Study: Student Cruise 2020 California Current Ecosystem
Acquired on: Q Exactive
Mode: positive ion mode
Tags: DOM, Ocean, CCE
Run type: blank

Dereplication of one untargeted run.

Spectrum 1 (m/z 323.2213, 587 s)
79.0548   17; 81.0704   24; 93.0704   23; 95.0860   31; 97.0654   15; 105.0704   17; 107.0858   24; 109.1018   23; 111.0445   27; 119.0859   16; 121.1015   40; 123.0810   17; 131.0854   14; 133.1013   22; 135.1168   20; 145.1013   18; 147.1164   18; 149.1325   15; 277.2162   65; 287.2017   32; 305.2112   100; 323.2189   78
Not annotated.

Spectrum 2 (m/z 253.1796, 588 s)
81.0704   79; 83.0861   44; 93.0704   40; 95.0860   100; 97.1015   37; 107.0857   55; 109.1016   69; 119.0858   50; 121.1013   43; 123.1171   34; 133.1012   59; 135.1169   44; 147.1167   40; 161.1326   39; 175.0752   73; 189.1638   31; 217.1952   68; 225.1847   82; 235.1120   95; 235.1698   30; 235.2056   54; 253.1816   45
The ion is C15H25O3+. Estimated probability 0.99.
Peak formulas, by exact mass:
- 253.1816 C15H25O3+ precursor
- 235.1698 C15H23O2+
- 225.1847 C14H25O2+
- 189.1638 C14H21+
- 161.1326 C12H17+
- 147.1167 C11H15+
- 135.1169 C10H15+
- 133.1012 C10H13+
- 123.1171 C9H15+
- 119.0858 C9H11+
- 109.1016 C8H13+
- 107.0857 C8H11+
- 97.1015 C7H13+
- 95.0860 C7H11+
- 93.0704 C7H9+
- 83.0861 C6H11+
- 81.0704 C6H9+

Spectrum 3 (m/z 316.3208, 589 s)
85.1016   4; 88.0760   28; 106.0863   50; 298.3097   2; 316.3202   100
The ion is C19H42NO2+. Estimated probability 1.00.
Peak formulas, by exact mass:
- 316.3202 C19H42NO2+ precursor
- 85.1016 C6H13+

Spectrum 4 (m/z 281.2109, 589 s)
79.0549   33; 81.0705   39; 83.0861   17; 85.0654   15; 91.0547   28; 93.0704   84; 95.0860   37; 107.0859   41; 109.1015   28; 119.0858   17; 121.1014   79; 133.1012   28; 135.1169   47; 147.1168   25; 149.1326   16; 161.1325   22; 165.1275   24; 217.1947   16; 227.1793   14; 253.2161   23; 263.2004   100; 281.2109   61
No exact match. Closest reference: FA 18:2;O3 ([M+H-2H2O]+ 293.2111), shifted by -12.0000 (-C). Ion formula C17H29O3+. The scaffold is a hypothesis.
Peak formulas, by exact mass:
- 281.2109 C17H29O3+ precursor
- 263.2004 C17H27O2+
- 227.1793 C17H23+
- 217.1947 C16H25+
- 161.1325 C12H17+
- 149.1326 C11H17+
- 147.1168 C11H15+
- 135.1169 C10H15+
- 133.1012 C10H13+
- 119.0858 C9H11+
- 109.1015 C8H13+
- 107.0859 C8H11+
- 95.0860 C7H11+
- 93.0704 C7H9+
- 91.0547 C7H7+
- 85.0654 C5H9O+
- 83.0861 C6H11+
- 81.0705 C6H9+
- 79.0549 C6H7+

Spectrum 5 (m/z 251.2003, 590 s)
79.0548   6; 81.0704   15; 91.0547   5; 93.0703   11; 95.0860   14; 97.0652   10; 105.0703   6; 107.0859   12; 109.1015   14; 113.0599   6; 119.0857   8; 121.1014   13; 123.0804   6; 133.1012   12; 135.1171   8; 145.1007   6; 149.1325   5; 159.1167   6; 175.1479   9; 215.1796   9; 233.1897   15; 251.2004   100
The ion is C16H27O2+. Estimated probability 1.00.
Peak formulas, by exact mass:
- 251.2004 C16H27O2+ precursor
- 233.1897 C16H25O+
- 215.1796 C16H23+
- 175.1479 C13H19+
- 149.1325 C11H17+
- 135.1171 C10H15+
- 133.1012 C10H13+
- 123.0804 C8H11O+
- 119.0857 C9H11+
- 113.0599 C6H9O2+
- 109.1015 C8H13+
- 107.0859 C8H11+
- 105.0703 C8H9+
- 97.0652 C6H9O+
- 95.0860 C7H11+
- 93.0703 C7H9+
- 91.0547 C7H7+
- 81.0704 C6H9+
- 79.0548 C6H7+

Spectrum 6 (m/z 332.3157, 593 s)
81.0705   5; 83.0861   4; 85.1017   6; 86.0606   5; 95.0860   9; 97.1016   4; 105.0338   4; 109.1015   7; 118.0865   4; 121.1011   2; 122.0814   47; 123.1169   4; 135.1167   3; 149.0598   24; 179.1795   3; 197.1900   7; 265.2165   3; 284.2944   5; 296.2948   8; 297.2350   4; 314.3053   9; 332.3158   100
The ion is C19H42NO3+. Another ion of the same compound would help confirm this. Estimated probability 0.95.
Peak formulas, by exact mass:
- 332.3158 C19H42NO3+ precursor
- 314.3053 C19H40NO2+
- 296.2948 C19H38NO+
- 179.1795 C13H23+
- 135.1167 C10H15+
- 123.1169 C9H15+
- 122.0814 C4H12NO3+
- 118.0865 C5H12NO2+
- 109.1015 C8H13+
- 97.1016 C7H13+
- 95.0860 C7H11+
- 86.0606 C4H8NO+
- 85.1017 C6H13+
- 83.0861 C6H11+
- 81.0705 C6H9+

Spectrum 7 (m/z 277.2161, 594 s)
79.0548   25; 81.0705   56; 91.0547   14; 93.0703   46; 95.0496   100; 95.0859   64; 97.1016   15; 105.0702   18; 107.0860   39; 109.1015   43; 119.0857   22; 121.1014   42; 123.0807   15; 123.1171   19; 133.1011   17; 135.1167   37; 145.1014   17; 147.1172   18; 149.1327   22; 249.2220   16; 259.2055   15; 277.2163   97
The ion is C18H29O2+. Estimated probability 1.00.
Peak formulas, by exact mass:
- 277.2163 C18H29O2+ precursor
- 259.2055 C18H27O+
- 249.2220 C17H29O+
- 149.1327 C11H17+
- 147.1172 C11H15+
- 145.1014 C11H13+
- 135.1167 C10H15+
- 133.1011 C10H13+
- 123.1171 C9H15+
- 123.0807 C8H11O+
- 119.0857 C9H11+
- 109.1015 C8H13+
- 107.0860 C8H11+
- 105.0702 C8H9+
- 97.1016 C7H13+
- 95.0859 C7H11+
- 95.0496 C6H7O+
- 93.0703 C7H9+
- 91.0547 C7H7+
- 81.0705 C6H9+
- 79.0548 C6H7+

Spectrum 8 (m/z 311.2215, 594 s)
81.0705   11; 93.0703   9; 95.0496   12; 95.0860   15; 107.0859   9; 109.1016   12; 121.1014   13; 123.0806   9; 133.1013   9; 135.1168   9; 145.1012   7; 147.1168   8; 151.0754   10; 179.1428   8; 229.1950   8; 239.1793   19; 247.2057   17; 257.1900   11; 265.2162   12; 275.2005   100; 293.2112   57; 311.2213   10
The ion is C18H31O4+. Likely class: Fatty Acyls. Estimated probability 1.00.
Peak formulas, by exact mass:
- 311.2213 C18H31O4+ precursor
- 293.2112 C18H29O3+
- 275.2005 C18H27O2+
- 265.2162 C17H29O2+
- 257.1900 C18H25O+
- 247.2057 C17H27O+
- 239.1793 C18H23+
- 229.1950 C17H25+
- 179.1428 C12H19O+
- 151.0754 C9H11O2+
- 147.1168 C11H15+
- 145.1012 C11H13+
- 135.1168 C10H15+
- 133.1013 C10H13+
- 123.0806 C8H11O+
- 109.1016 C8H13+
- 107.0859 C8H11+
- 95.0860 C7H11+
- 95.0496 C6H7O+
- 93.0703 C7H9+
- 81.0705 C6H9+

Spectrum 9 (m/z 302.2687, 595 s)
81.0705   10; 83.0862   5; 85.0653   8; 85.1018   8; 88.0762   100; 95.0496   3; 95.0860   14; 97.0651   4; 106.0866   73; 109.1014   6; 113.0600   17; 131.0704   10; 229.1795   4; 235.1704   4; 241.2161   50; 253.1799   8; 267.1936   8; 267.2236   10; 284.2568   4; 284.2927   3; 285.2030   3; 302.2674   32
Ion C17H36NO3+, likely [M+H]+ of C17H35NO3; structure open. Estimated probability 0.95.
Candidates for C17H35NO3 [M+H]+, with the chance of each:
- N,N-bis(2-hydroxyethyl)tridecanamide, CCCCCCCCCCCCC(=O)N(CCO)CCO, p=0.48
- 2-(2-hydroxyethylamino)ethyl tridecanoate, CCCCCCCCCCCCC(=O)OCCNCCO, p=0.06
- not listed, p=0.46
Peak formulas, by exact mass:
- 302.2674 C17H36NO3+ precursor
- 241.2161 C15H29O2+
- 131.0704 C6H11O3+
- 113.0600 C6H9O2+
- 109.1014 C8H13+
- 106.0866 C4H12NO2+
- 97.0651 C6H9O+
- 95.0860 C7H11+
- 88.0762 C4H10NO+
- 85.1018 C6H13+
- 85.0653 C5H9O+
- 83.0862 C6H11+
- 81.0705 C6H9+

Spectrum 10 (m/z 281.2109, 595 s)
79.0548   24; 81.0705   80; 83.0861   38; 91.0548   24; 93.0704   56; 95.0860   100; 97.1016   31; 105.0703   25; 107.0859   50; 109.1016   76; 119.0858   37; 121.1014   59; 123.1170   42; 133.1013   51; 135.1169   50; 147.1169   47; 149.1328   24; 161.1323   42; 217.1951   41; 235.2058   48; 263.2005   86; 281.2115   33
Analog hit: 1-methyl-4-(6-methylhept-5-en-2-yl)-2,3-dioxabicyclo[2.2.2]oct-5-ene | CC(C)=CCCC(C)C12C=CC(C)(CC1)OO2 | [M+H]+ | delta +44.0262 | +C2H4O. That gives C17H28O3 ([M+H]+). The formula is firmer than the structure.
Peak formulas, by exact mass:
- 281.2115 C17H29O3+ precursor
- 263.2005 C17H27O2+
- 235.2058 C16H27O+
- 161.1323 C12H17+
- 149.1328 C11H17+
- 147.1169 C11H15+
- 135.1169 C10H15+
- 133.1013 C10H13+
- 123.1170 C9H15+
- 119.0858 C9H11+
- 109.1016 C8H13+
- 107.0859 C8H11+
- 105.0703 C8H9+
- 97.1016 C7H13+
- 95.0860 C7H11+
- 93.0704 C7H9+
- 91.0548 C7H7+
- 83.0861 C6H11+
- 81.0705 C6H9+
- 79.0548 C6H7+

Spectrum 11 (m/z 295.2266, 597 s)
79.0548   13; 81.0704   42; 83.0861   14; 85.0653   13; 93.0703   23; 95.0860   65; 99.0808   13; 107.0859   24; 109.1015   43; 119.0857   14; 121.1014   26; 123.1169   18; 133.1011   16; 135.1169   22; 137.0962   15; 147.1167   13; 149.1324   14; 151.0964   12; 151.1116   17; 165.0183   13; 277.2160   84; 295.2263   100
The ion is C18H31O3+. Estimated probability 1.00.
Peak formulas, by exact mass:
- 295.2263 C18H31O3+ precursor
- 277.2160 C18H29O2+
- 151.1116 C10H15O+
- 149.1324 C11H17+
- 147.1167 C11H15+
- 137.0962 C9H13O+
- 135.1169 C10H15+
- 133.1011 C10H13+
- 123.1169 C9H15+
- 119.0857 C9H11+
- 109.1015 C8H13+
- 107.0859 C8H11+
- 99.0808 C6H11O+
- 95.0860 C7H11+
- 93.0703 C7H9+
- 85.0653 C5H9O+
- 83.0861 C6H11+
- 81.0704 C6H9+
- 79.0548 C6H7+

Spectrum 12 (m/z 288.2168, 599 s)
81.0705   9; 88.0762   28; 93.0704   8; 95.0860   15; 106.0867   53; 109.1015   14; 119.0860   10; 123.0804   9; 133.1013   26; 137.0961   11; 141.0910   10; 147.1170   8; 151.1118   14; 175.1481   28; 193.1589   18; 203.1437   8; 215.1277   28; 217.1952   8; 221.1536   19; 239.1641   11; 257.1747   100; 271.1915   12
The ion is C15H30NO4+. Estimated probability 0.99.
Peak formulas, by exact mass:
- 271.1915 C15H27O4+
- 257.1747 C14H25O4+
- 239.1641 C14H23O3+
- 221.1536 C14H21O2+
- 215.1277 C11H19O4+
- 203.1437 C14H19O+
- 193.1589 C13H21O+
- 175.1481 C13H19+
- 151.1118 C10H15O+
- 147.1170 C11H15+
- 141.0910 C8H13O2+
- 137.0961 C9H13O+
- 133.1013 C10H13+
- 123.0804 C8H11O+
- 119.0860 C9H11+
- 109.1015 C8H13+
- 95.0860 C7H11+
- 93.0704 C7H9+
- 81.0705 C6H9+
